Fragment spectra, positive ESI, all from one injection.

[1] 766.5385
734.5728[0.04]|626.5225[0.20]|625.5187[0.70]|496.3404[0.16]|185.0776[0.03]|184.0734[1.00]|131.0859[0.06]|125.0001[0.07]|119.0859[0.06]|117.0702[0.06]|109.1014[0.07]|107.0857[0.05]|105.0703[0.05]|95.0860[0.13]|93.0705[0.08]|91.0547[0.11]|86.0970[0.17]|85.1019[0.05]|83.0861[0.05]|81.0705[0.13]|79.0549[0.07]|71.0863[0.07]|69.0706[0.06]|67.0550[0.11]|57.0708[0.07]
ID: Composition C43H77NO8P+; not identified further. Likely class: Glycerophospholipids. tR 460 s.

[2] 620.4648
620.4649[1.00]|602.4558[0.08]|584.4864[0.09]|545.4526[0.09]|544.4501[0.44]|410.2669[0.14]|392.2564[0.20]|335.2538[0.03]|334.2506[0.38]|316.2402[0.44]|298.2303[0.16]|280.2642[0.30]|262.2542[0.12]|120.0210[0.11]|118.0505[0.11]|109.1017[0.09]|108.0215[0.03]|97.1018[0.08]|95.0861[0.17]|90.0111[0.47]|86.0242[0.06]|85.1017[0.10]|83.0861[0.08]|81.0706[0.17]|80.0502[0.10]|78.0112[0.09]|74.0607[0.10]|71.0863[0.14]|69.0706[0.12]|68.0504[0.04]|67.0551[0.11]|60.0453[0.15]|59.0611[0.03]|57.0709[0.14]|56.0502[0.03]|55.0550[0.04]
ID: Formula only (level 4): C33H66NO7P, [M+H]+. tR 481 s.

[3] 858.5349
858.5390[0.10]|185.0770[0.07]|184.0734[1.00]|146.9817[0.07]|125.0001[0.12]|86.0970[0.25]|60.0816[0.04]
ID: No annotation. tR 501 s.

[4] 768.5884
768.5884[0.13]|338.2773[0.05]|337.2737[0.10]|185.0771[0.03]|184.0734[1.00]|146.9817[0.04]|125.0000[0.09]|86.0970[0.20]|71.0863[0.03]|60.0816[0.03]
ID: Composition C44H83NO7P+; not identified further. Likely class: Glycerophospholipids. tR 503 s.

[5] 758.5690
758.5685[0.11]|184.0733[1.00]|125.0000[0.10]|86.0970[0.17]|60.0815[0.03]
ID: Lipid PC 34:2 (C42H80NO8P, [M+H]+); chains and positions are not fixed. tR 505 s.

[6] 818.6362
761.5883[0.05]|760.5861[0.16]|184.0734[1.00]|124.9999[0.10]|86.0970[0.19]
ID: Unknown. tR 541 s.

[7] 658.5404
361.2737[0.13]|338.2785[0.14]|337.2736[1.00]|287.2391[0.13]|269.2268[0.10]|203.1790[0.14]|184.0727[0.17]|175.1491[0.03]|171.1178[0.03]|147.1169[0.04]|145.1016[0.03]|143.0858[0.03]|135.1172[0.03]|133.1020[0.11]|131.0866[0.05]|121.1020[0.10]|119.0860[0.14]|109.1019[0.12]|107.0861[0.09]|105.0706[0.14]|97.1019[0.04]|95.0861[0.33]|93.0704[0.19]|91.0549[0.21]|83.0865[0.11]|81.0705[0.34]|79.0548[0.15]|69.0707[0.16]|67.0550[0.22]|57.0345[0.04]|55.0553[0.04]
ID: Ion C41H72NO5+, likely [M+NH4]+ of C41H68O5; structure open. Likely class: Glycerolipids. tR 541 s.

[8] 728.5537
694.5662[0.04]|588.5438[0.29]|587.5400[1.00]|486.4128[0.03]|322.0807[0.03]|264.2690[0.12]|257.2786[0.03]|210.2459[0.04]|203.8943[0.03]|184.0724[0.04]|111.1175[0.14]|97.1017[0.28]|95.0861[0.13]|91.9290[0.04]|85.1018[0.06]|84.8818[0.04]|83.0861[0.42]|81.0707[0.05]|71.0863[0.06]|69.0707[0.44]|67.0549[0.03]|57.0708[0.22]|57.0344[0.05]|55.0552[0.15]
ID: Ion C41H79NO7P+, likely [M+H]+ of C41H78NO7P; structure open. tR 543 s.

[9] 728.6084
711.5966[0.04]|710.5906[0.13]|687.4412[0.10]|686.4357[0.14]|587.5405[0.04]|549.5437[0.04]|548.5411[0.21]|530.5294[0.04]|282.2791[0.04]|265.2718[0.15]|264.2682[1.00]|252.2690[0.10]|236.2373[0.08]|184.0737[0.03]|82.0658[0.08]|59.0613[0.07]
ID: C42H81NO8, [M+H]+: HexCer 18:1;O2/18:0 or an isomer (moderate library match). Double-bond positions are not determined. (hexosylceramide). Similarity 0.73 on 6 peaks. tR 550 s.

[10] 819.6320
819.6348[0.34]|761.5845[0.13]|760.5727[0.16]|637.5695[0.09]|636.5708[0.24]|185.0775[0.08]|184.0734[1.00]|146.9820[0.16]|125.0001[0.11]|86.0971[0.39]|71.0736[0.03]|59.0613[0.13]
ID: Composition C46H89N2NaO6P+; not identified further. This ion alone may not settle the call. tR 577 s.

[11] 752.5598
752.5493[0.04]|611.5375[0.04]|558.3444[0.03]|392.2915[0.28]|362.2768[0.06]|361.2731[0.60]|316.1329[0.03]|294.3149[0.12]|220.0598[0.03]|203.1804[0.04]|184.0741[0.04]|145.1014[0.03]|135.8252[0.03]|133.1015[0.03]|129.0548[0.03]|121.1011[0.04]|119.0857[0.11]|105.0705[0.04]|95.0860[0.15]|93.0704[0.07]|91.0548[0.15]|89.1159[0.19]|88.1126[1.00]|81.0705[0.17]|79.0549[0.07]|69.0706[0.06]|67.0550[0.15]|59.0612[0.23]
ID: Composition C43H79NO7P+; not identified further. tR 608 s.

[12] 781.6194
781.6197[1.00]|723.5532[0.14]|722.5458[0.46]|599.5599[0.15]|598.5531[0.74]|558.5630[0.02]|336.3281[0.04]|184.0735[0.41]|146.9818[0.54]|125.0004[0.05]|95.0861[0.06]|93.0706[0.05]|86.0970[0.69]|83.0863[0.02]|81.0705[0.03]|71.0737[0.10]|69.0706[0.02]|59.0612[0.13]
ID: Lipid SM 38:1;O2 (C43H87N2O6P, [M+Na]+); chains and positions are not fixed. tR 612 s.

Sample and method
Species: Homo sapiens
Preparation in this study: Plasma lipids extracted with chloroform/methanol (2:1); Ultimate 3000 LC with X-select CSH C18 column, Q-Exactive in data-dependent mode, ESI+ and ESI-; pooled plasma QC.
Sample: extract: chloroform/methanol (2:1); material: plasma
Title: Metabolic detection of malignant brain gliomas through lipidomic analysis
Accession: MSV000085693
